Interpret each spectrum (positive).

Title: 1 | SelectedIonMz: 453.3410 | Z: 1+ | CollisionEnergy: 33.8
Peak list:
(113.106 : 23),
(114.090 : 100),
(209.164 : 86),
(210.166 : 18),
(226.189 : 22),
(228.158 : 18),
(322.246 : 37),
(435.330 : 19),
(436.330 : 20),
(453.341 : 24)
Composition C24H45N4O4+; not identified further. Likely class: Lactams. RT 6.1 min.
Peaks: m/z 453.341 C24H45N4O4+ precursor | m/z 435.330 C24H43N4O3+ (H2O lost) | m/z 322.246 C18H32N3O2+ (C6H13NO2 lost) | m/z 228.158 C12H22NO3+ | m/z 226.189 C12H24N3O+ | m/z 209.164 C12H21N2O+ | m/z 114.090 C6H12NO+ | m/z 113.106 C6H13N2+

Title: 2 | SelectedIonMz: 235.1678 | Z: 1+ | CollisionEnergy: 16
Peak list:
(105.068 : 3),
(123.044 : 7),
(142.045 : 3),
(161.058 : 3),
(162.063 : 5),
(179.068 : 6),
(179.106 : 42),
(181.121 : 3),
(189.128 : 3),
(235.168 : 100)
Composition C15H23O2+; not identified further. RT 6.3 min.
Peaks: m/z 235.168 C15H23O2+ precursor | m/z 181.121 C11H17O2+ (C4H6 lost) | m/z 179.106 C11H15O2+ (C4H8 lost)

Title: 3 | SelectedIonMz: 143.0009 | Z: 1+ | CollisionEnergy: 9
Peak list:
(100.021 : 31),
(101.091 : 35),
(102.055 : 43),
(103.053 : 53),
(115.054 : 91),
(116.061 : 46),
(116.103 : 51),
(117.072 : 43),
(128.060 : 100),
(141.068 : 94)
No annotation. RT 6.3 min.

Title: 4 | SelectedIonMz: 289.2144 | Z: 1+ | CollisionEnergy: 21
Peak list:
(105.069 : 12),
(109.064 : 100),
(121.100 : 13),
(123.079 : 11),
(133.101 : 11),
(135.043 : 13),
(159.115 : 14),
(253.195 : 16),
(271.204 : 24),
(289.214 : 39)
C19H29O2+; most likely C19H28O2 as [M+H]+. No structure assigned. Likely class: Steroids and steroid derivatives. RT 6.4 min.
Chance of each structure for C19H28O2 [M+H]+: Testosterone, CC12CCC(=O)C=C1CCC1C2CCC2(C)C(O)CCC12: 22% | not listed: 78%
Peaks: m/z 289.214 C19H29O2+ precursor | m/z 271.204 C19H27O+ (H2O lost) | m/z 159.115 C12H15+ (C7H14O2 lost) | m/z 135.043 C8H7O2+ (C11H22 lost) | m/z 133.101 C10H13+ (C9H16O2 lost) | m/z 123.079 C8H11O+ (C11H18O lost) | m/z 121.100 C9H13+ (C10H16O2 lost) | m/z 109.064 C7H9O+ (C12H20O lost) | m/z 105.069 C8H9+ (C11H20O2 lost)

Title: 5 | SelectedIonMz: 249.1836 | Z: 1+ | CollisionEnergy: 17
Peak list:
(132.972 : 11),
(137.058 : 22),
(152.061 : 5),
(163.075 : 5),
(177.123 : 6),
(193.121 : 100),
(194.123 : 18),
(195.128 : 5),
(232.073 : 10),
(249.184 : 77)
Composition C16H25O2+; not identified further. May be an in-source fragment. RT 6.6 min.
Peaks: m/z 249.184 C16H25O2+ precursor | m/z 193.121 C12H17O2+ (C4H8 lost) | m/z 163.075 C10H11O2+ (C6H14 lost) | m/z 137.058 C8H9O2+ (C8H16 lost)

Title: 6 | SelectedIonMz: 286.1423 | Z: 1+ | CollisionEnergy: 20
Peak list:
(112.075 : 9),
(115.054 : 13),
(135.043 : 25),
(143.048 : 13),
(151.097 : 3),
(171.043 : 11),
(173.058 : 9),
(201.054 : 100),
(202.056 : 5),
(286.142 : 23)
[M+H]+ of Piperine (C17H19NO3); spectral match. O=C(C=CC=Cc1ccc2c(c1)OCO2)N1CCCCC1. Belongs to Alkaloids and derivatives. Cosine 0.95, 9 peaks. RT 6.6 min.
Peaks: m/z 286.142 C17H20NO3+ precursor | m/z 201.054 C12H9O3+ (*C(=O)C=CC=Cc1ccc2c(c1)OCO2) | m/z 173.058 C11H9O2+ (*C=CC=Cc1ccc2c(c1)OCO2) | m/z 171.043 C11H7O2+ (C6H13NO lost) | m/z 143.048 C10H7O+ (C7H13NO2 lost) | m/z 135.043 C8H7O2+ (C9H13NO lost) | m/z 115.054 C9H7+ (C8H13NO3 lost) | m/z 112.075 C6H10NO+ (*C(=O)N1CCCCC1)

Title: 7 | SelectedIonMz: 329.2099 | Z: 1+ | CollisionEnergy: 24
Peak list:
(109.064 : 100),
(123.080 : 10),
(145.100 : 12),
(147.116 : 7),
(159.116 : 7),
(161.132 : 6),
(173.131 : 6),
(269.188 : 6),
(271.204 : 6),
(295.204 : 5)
Level 3: related to the [M+H]+ ion of 17alpha-hydroxyprogesterone, CC(=O)C1(O)CCC2C3CC=C4CC(=O)CCC4(C)C3CCC21C, with -H2 (-2.0157 Da). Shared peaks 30, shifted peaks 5. Ion C21H29O3+, neutral C21H28O3. The scaffold is a hypothesis. RT 6.7 min.
Peaks: m/z 271.204 C19H27O+ (C2H2O2 lost) | m/z 269.188 C19H25O+ (C2H4O2 lost) | m/z 173.131 C13H17+ (C8H12O3 lost) | m/z 161.132 C12H17+ (C9H12O3 lost) | m/z 159.116 C12H15+ (C9H14O3 lost) | m/z 147.116 C11H15+ (C10H14O3 lost) | m/z 145.100 C11H13+ (C10H16O3 lost) | m/z 123.080 C8H11O+ | m/z 109.064 C7H9O+

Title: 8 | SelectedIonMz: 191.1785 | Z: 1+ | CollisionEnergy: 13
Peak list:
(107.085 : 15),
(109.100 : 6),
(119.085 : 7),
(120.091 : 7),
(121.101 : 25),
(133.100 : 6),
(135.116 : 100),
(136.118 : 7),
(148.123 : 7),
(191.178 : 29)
Composition C14H23+; not identified further. RT 6.9 min.
Peaks: m/z 191.178 C14H23+ precursor | m/z 135.116 C10H15+ (C4H8 lost) | m/z 133.100 C10H13+ (C4H10 lost) | m/z 121.101 C9H13+ (C5H10 lost) | m/z 119.085 C9H11+ (C5H12 lost) | m/z 109.100 C8H13+ (C6H10 lost) | m/z 107.085 C8H11+ (C6H12 lost)

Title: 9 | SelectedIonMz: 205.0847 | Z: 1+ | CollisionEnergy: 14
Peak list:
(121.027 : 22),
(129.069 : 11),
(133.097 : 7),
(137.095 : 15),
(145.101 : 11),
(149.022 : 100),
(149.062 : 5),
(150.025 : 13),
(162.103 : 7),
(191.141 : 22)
Composition C12H13O3+; not identified further. RT 7.0 min.
Peaks: m/z 149.022 C8H5O3+ (C4H8 lost) | m/z 129.069 C10H9+ (C2H4O3 lost) | m/z 121.027 C7H5O2+ (C5H8O lost)

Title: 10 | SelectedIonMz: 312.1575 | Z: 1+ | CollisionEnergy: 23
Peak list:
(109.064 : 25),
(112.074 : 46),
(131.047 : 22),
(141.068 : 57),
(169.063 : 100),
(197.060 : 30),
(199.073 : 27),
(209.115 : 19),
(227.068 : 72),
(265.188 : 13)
C19H22NO3+; most likely C19H21NO3 as [M+H]+. No structure assigned. Likely class: Benzodioxoles. RT 7.3 min.
Chance of each structure for C19H21NO3 [M+H]+: Piperettine, O=C(C=CC=CC=Cc1ccc2c(c1)OCO2)N1CCCCC1: 58% | not listed: 42%
Peaks: m/z 227.068 C14H11O3+ (C5H11N lost) | m/z 209.115 C12H17O3+ (C7H5N lost) | m/z 199.073 C13H11O2+ (C6H11NO lost) | m/z 169.063 C12H9O+ (C7H13NO2 lost) | m/z 141.068 C11H9+ (C8H13NO3 lost) | m/z 131.047 C9H7O+ (C10H15NO2 lost) | m/z 112.074 C6H10NO+ | m/z 109.064 C7H9O+

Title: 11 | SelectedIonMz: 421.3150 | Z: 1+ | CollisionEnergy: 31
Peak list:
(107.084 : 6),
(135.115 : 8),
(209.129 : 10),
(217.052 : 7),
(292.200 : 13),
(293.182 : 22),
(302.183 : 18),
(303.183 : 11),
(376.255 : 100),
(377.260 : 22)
Unknown. RT 7.3 min.

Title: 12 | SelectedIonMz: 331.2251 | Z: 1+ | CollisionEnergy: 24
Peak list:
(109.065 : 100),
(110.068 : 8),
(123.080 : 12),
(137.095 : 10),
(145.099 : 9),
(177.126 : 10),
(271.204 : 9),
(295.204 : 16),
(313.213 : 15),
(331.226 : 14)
Composition C21H31O3+; not identified further. Likely class: Steroids and steroid derivatives. RT 7.4 min.
Peaks: m/z 331.226 C21H31O3+ precursor | m/z 313.213 C21H29O2+ (H2O lost) | m/z 295.204 C21H27O+ (2 H2O lost) | m/z 271.204 C19H27O+ (C2H4O2 lost) | m/z 177.126 C12H17O+ (C9H14O2 lost) | m/z 145.099 C11H13+ (C10H18O3 lost) | m/z 137.095 C9H13O+ (C12H18O2 lost) | m/z 123.080 C8H11O+ | m/z 109.065 C7H9O+

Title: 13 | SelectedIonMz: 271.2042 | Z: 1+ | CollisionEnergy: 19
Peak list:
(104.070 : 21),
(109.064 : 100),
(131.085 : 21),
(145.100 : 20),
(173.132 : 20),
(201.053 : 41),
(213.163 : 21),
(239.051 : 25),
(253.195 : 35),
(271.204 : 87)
Composition C19H27O+; not identified further. RT 7.8 min.
Chance of each structure: Normethandrone, CC1(O)CCC2C3CCC4=CC(=O)CCC4C3CCC21C as [M+H-H2O]+: 10% | CCC12CC=CC1C1CCC3=CC(=O)CCC3C1CC2 as [M+H]+: 7% | C=C1CCC2C3CCC4=CC(=O)CCC4C3CCC12C as [M+H]+: 7% | Androstadienoned, CC12C=CCC1C1CCC3=CC(=O)CCC3(C)C1CC2 as [M+H]+: 3% | not listed: 73%
Peaks: m/z 271.204 C19H27O+ precursor | m/z 213.163 C16H21+ (C3H6O lost) | m/z 173.132 C13H17+ (C6H10O lost) | m/z 145.100 C11H13+ (C8H14O lost) | m/z 131.085 C10H11+ (C9H16O lost) | m/z 109.064 C7H9O+ (C12H18 lost)

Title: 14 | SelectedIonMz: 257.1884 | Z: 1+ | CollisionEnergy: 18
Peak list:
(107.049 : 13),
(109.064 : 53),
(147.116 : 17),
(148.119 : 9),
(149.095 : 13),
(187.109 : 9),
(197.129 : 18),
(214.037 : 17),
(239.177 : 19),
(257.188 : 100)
Composition C18H25O+; not identified further. RT 7.8 min.
Chance of each structure: CC12CCC=C1C1CCC3=CC(=O)CCC3C1CC2 as [M+H]+: 30% | Nandrolone, CC12CCC3C4CCC(=O)C=C4CCC3C1CCC2O as [M+H-H2O]+: 12% | CC1=C2CCC3C4CCC(=O)C=C4CCC3C2CC1 as [M+H]+: 5% | not listed: 53%
Peaks: m/z 257.188 C18H25O+ precursor | m/z 239.177 C18H23+ (H2O lost) | m/z 149.095 C10H13O+ (C8H12 lost) | m/z 147.116 C11H15+ (C7H10O lost) | m/z 109.064 C7H9O+ (C11H16 lost) | m/z 107.049 C7H7O+ (C11H18 lost)

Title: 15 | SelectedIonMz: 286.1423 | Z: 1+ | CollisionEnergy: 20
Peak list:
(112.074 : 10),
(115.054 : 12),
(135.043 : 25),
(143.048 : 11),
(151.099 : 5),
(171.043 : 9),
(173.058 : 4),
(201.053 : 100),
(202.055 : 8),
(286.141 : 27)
Putatively Piperine (C17H19NO3, [M+H]+): O=C(C=CC=Cc1ccc2c(c1)OCO2)N1CCCCC1. Belongs to Alkaloids and derivatives. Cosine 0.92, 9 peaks. RT 7.8 min.
Peaks: m/z 286.141 C17H20NO3+ precursor | m/z 201.053 C12H9O3+ (*C(=O)C=CC=Cc1ccc2c(c1)OCO2) | m/z 173.058 C11H9O2+ (*C=CC=Cc1ccc2c(c1)OCO2) | m/z 171.043 C11H7O2+ (C6H13NO lost) | m/z 143.048 C10H7O+ (C7H13NO2 lost) | m/z 135.043 C8H7O2+ (C9H13NO lost) | m/z 115.054 C9H7+ (C8H13NO3 lost) | m/z 112.074 C6H10NO+ (*C(=O)N1CCCCC1)

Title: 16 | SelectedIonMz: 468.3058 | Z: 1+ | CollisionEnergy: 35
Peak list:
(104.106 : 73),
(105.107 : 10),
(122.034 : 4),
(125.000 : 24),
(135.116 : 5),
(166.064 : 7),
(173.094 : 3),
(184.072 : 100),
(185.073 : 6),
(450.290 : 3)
lysophosphatidylcholine; LPC 14:0; C22H46NO7P; [M+H]+. The spectrum gives chain length, not branching or attachment site. RT 8.0 min.
Peaks: m/z 184.072 C5H15NO4P+ | m/z 166.064 C12H8N+ | m/z 135.116 C10H15+ | m/z 125.000 C2H6O4P+ | m/z 104.106 C5H14NO+

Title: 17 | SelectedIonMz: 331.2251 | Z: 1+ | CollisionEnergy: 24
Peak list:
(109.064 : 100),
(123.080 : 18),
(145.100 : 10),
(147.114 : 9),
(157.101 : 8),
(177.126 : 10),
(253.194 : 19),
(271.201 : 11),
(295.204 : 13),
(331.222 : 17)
Composition C21H31O3+; not identified further. Likely class: Steroids and steroid derivatives. RT 8.1 min.
Peaks: m/z 331.222 C21H31O3+ precursor | m/z 295.204 C21H27O+ (2 H2O lost) | m/z 253.194 C19H25+ (C2H6O3 lost) | m/z 177.126 C12H17O+ (C9H14O2 lost) | m/z 157.101 C12H13+ (C9H18O3 lost) | m/z 145.100 C11H13+ (C10H18O3 lost) | m/z 123.080 C8H11O+ | m/z 109.064 C7H9O+

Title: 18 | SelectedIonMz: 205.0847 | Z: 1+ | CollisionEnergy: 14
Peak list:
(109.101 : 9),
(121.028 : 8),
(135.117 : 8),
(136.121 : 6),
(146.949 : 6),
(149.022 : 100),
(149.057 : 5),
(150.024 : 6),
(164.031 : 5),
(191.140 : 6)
Composition C12H13O3+; not identified further. RT 8.2 min.
Peaks: m/z 149.022 C8H5O3+ (C4H8 lost) | m/z 121.028 C7H5O2+ (C5H8O lost)

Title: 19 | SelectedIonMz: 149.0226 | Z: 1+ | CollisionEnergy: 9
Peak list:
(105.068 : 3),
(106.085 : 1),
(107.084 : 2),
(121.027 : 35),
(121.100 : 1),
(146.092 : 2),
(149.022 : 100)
Composition C8H5O3+; not identified further. RT 8.3 min.
Peaks: m/z 149.022 C8H5O3+ precursor | m/z 121.027 C7H5O2+ (CO lost)

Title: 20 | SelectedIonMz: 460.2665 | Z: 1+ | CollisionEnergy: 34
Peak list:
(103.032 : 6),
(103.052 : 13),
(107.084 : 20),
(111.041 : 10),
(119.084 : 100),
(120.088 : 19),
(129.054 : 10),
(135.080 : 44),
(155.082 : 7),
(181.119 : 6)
Composition C26H38NO6+; not identified further. RT 8.5 min.
Peaks: m/z 135.080 C9H11O+ | m/z 129.054 C6H9O3+ | m/z 119.084 C9H11+

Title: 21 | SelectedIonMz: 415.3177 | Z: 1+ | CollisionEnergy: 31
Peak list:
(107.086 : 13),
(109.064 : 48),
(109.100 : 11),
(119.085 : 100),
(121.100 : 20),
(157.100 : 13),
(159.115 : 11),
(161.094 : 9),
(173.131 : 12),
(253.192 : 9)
C27H43O3+; most likely C27H42O3 as [M+H]+. No structure assigned. Likely class: Steroids and steroid derivatives. RT 8.5 min.
Peaks: m/z 253.192 C19H25+ (C8H18O3 lost) | m/z 173.131 C13H17+ | m/z 159.115 C12H15+ | m/z 157.100 C12H13+ | m/z 121.100 C9H13+ | m/z 119.085 C9H11+ | m/z 109.100 C8H13+ | m/z 109.064 C7H9O+ | m/z 107.086 C8H11+

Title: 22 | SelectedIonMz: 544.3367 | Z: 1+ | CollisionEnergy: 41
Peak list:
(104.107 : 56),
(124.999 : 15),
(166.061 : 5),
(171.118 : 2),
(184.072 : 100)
Lipid: LPC 20:4 (C28H50NO7P, [M+H]+). RT 8.6 min.
Peaks: m/z 184.072 C5H15NO4P+ | m/z 166.061 C5H13NO3P+ | m/z 124.999 C2H6O4P+ | m/z 104.107 C5H14NO+

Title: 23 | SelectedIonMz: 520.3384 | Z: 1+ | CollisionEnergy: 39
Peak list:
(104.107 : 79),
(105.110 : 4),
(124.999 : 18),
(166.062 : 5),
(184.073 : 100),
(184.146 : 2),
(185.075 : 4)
[M+H]+ of LPC 18:2, C26H50NO7P (rule-based lipid annotation). RT 8.7 min.
Peaks: m/z 184.073 C5H15NO4P+ | m/z 166.062 C5H13NO3P+ | m/z 124.999 C2H6O4P+ | m/z 104.107 C5H14NO+

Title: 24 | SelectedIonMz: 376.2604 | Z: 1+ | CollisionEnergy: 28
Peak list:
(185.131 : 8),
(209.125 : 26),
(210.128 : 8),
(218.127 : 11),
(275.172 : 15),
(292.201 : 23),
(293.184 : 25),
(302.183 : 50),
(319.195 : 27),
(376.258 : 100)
No annotation. RT 9.0 min.

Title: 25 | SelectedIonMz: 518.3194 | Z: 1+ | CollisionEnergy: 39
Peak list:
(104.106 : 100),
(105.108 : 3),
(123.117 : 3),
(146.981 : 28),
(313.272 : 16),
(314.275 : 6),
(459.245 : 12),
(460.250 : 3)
[M+Na]+ of C24H50NO7P. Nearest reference: LPC 16:0; the fit is partial. Belongs to lysophosphatidylcholine. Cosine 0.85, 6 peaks. RT 9.1 min.
Peaks: m/z 459.245 C21H41NaO7P+ (C3H9N lost) | m/z 313.272 C19H37O3+ | m/z 146.981 C2H5NaO4P+ | m/z 104.106 C5H14NO+

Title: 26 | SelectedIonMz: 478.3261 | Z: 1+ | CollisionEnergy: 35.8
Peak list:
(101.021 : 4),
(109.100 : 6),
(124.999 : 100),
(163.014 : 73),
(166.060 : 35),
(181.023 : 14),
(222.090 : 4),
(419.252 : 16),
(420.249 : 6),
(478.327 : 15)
Composition C24H49NO6P+; not identified further. Likely class: Glycerophospholipids. RT 9.1 min.
Peaks: m/z 478.327 C24H49NO6P+ precursor | m/z 420.249 C20H39NO6P+ (C4H10 lost) | m/z 419.252 C21H40O6P+ (C3H9N lost) | m/z 163.014 C5H8O4P+ | m/z 124.999 C2H6O4P+ | m/z 109.100 C8H13+

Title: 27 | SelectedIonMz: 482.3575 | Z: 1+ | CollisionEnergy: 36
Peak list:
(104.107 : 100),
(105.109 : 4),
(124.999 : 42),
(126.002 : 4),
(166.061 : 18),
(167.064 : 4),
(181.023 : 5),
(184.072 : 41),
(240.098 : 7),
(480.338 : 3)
[M+H]+ of LPC O-16:0, C24H52NO6P; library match, given at the level the spectrum supports. Alternative with the same formula: PC O-16:0. (ether lysophosphatidylcholine). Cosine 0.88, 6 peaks. RT 9.1 min.
Peaks: m/z 240.098 C8H19NO5P+ | m/z 184.072 C5H15NO4P+ | m/z 124.999 C2H6O4P+ | m/z 104.107 C5H14NO+

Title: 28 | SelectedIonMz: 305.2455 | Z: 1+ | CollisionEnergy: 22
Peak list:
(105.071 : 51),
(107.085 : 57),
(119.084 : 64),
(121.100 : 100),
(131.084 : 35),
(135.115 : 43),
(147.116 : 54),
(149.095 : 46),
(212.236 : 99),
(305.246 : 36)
Composition C20H33O2+; not identified further. RT 9.1 min.
Peaks: m/z 305.246 C20H33O2+ precursor | m/z 149.095 C10H13O+ (C10H20O lost) | m/z 147.116 C11H15+ (C9H18O2 lost) | m/z 135.115 C10H15+ (C10H18O2 lost) | m/z 121.100 C9H13+ (C11H20O2 lost) | m/z 119.084 C9H11+ (C11H22O2 lost) | m/z 107.085 C8H11+ (C12H22O2 lost)

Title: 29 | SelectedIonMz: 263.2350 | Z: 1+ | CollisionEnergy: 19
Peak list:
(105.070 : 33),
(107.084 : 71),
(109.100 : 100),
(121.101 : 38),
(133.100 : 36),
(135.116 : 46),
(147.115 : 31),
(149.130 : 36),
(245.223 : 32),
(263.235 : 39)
Composition C18H31O+; not identified further. RT 9.2 min.
Peaks: m/z 263.235 C18H31O+ precursor | m/z 147.115 C11H15+ (C7H16O lost) | m/z 135.116 C10H15+ (C8H16O lost) | m/z 133.100 C10H13+ (C8H18O lost) | m/z 121.101 C9H13+ (C9H18O lost) | m/z 109.100 C8H13+ (C10H18O lost) | m/z 105.070 C8H9+ (C10H22O lost)

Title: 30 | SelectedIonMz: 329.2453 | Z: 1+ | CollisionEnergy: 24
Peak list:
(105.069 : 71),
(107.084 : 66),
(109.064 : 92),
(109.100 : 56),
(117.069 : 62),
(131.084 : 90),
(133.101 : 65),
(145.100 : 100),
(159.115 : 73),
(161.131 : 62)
Composition C22H33O2+; not identified further. RT 9.3 min.
Peaks: m/z 161.131 C12H17+ (C10H16O2 lost) | m/z 159.115 C12H15+ (C10H18O2 lost) | m/z 145.100 C11H13+ (C11H20O2 lost) | m/z 133.101 C10H13+ (C12H20O2 lost) | m/z 117.069 C9H9+ | m/z 109.100 C8H13+ | m/z 109.064 C7H9O+ | m/z 107.084 C8H11+ | m/z 105.069 C8H9+

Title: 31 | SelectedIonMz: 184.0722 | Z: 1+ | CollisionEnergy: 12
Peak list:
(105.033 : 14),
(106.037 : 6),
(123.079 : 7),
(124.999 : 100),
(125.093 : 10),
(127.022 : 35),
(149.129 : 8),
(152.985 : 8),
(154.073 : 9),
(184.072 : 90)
Composition C5H15NO4P+; not identified further. May be an in-source fragment. RT 9.5 min.
Peaks: m/z 184.072 C5H15NO4P+ precursor | m/z 124.999 C2H6O4P+ (C3H9N lost)

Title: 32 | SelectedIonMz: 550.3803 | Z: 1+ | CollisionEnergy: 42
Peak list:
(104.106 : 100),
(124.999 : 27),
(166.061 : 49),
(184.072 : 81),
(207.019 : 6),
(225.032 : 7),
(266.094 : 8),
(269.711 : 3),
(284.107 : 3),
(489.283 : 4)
Not annotated. RT 9.7 min.

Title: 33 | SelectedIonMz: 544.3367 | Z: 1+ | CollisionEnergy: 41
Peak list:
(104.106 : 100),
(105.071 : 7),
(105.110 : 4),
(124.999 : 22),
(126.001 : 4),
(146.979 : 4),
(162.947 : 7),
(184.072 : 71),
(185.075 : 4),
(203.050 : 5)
[M+Na]+ of LPC 18:1, C26H52NO7P. Another ion of the same compound would help confirm this. RT 9.8 min.
Peaks: m/z 104.106 C5H14NO+

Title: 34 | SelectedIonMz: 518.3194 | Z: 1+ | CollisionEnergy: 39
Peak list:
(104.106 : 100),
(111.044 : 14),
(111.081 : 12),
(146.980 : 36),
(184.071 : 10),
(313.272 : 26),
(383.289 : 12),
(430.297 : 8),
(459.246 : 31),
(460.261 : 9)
[M+Na]+ of LPC 16:0, C24H50NO7P. RT 9.8 min.
Peaks: m/z 459.246 C21H41NaO7P+ (C3H9N lost) | m/z 383.289 C19H44O5P+ (C5H6NNaO2 lost) | m/z 313.272 C19H37O3+ | m/z 146.980 C2H5NaO4P+ | m/z 111.044 C6H7O2+ | m/z 104.106 C5H14NO+

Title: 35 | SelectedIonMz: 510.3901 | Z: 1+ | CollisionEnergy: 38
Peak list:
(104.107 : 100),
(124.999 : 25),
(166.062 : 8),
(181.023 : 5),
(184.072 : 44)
Lipid LPC O-18:0 (C26H56NO6P, [M+H]+), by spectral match. Compound class: ether lysophosphatidylcholine. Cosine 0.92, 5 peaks. RT 9.8 min.
Peaks: m/z 184.072 C5H15NO4P+ | m/z 124.999 C2H6O4P+ | m/z 104.107 C5H14NO+

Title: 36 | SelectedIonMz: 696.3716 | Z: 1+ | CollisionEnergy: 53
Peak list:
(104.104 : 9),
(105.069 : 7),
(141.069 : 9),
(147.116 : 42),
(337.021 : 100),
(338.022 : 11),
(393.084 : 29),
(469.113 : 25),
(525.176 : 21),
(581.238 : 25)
C38H47FN9O3+ fits the precursor and fragments; [M+H]+ of C38H46FN9O3. Structure not assigned. RT 10.0 min.
Peaks: m/z 581.238 C31H30FN8O3+ (C7H17N lost) | m/z 525.176 C27H22FN8O3+ (C11H25N lost) | m/z 469.113 C23H14FN8O3+ | m/z 393.084 C17H10FN8O3+ | m/z 141.069 C11H9+ | m/z 105.069 C8H9+

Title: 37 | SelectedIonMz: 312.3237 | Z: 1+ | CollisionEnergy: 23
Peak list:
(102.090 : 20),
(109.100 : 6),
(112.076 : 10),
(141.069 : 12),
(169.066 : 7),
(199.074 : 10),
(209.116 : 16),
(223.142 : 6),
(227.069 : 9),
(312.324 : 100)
Unassigned. RT 10.1 min.

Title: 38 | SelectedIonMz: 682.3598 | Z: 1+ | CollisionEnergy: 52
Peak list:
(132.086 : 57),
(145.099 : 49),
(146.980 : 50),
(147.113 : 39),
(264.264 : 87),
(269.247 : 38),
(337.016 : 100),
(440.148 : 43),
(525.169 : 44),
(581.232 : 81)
Unknown. RT 10.4 min.

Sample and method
Organism or sample type: Homo sapiens
MS platform: Agilent 6550 QTOF
Sample metadata: method: RPLC positive mode; material: follicular fluid; clinical group: unexplained infertility; sample source: Follicular fluid; fertility status: UI
Title: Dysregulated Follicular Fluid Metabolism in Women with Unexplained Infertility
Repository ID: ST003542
